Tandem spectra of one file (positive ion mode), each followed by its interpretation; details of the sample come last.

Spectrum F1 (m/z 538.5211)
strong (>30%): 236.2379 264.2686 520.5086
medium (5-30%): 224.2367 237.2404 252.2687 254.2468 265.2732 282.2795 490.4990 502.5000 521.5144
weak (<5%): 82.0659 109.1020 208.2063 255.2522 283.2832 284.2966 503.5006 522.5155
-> Level 3: Cer 34:1;O2 | C34H67NO3 | [M+H]+. RT = 546 s

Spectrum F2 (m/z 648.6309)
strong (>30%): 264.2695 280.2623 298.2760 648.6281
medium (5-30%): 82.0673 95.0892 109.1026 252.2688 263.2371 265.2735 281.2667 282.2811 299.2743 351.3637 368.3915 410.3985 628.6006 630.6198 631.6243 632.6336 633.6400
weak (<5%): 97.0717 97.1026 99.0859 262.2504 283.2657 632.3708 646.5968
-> Level 3: Cer 18:1;O2/24:1 | C42H81NO3 | [M+H]+. RT = 563 s

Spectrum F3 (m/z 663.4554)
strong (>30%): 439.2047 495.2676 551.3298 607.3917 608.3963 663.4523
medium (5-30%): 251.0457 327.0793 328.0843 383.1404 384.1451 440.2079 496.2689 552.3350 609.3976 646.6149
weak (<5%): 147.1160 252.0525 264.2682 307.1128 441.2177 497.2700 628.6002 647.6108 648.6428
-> Putatively Tris(2,4-di-tert-butylphenyl)phosphate (C42H63O4P, [M+H]+): CC(C)(C)c1ccc(OP(=O)(Oc2ccc(C(C)(C)C)cc2C(C)(C)C)Oc2ccc(C(C)(C)C)cc2C(C)(C)C)c(C(C)(C)C)c1. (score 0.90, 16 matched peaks). RT = 567 s

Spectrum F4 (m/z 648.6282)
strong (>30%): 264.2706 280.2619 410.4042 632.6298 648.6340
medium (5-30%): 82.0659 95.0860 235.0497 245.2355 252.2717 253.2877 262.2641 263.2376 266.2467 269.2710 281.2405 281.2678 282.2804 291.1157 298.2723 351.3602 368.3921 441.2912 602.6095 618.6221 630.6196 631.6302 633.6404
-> Cer 18:1;O2/24:1, C42H81NO3, [M+H]+; ceramide by its class-specific fragments. RT = 567 s

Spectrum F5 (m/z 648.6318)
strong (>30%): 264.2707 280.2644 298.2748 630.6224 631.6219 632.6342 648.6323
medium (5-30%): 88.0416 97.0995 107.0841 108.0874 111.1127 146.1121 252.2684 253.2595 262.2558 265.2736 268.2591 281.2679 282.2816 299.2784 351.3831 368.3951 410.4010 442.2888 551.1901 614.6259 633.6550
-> Head-group and chain ions give ceramide: Cer 18:1;O2/24:1, C42H81NO3, [M+H]+. Double-bond positions are not determined. RT = 569 s

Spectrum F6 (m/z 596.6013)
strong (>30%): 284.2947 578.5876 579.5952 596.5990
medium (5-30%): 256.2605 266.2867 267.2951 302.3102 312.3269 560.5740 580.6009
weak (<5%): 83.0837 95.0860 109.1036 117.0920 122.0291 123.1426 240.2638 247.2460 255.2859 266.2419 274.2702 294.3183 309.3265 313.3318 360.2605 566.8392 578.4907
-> C38H78NO3+; most likely C38H77NO3 as [M+H]+. No structure assigned. Class: Sphingolipids. RT = 579 s

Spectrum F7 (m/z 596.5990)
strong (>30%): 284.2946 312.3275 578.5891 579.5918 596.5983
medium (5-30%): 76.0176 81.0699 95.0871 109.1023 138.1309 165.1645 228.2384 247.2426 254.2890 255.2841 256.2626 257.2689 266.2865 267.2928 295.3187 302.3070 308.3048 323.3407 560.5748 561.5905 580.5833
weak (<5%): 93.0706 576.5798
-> C38H78NO3+; most likely C38H77NO3 as [M+H]+. No structure assigned. Class: Sphingolipids. RT = 580 s

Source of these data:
Organism or sample type: Homo sapiens
Instrument: maXis
Extract: 90% ethanol
Material: feces (swab extract)
Data set: AMG 500 09202016
Keywords: Fecal, American Gut, Vegetarian, Carnivore
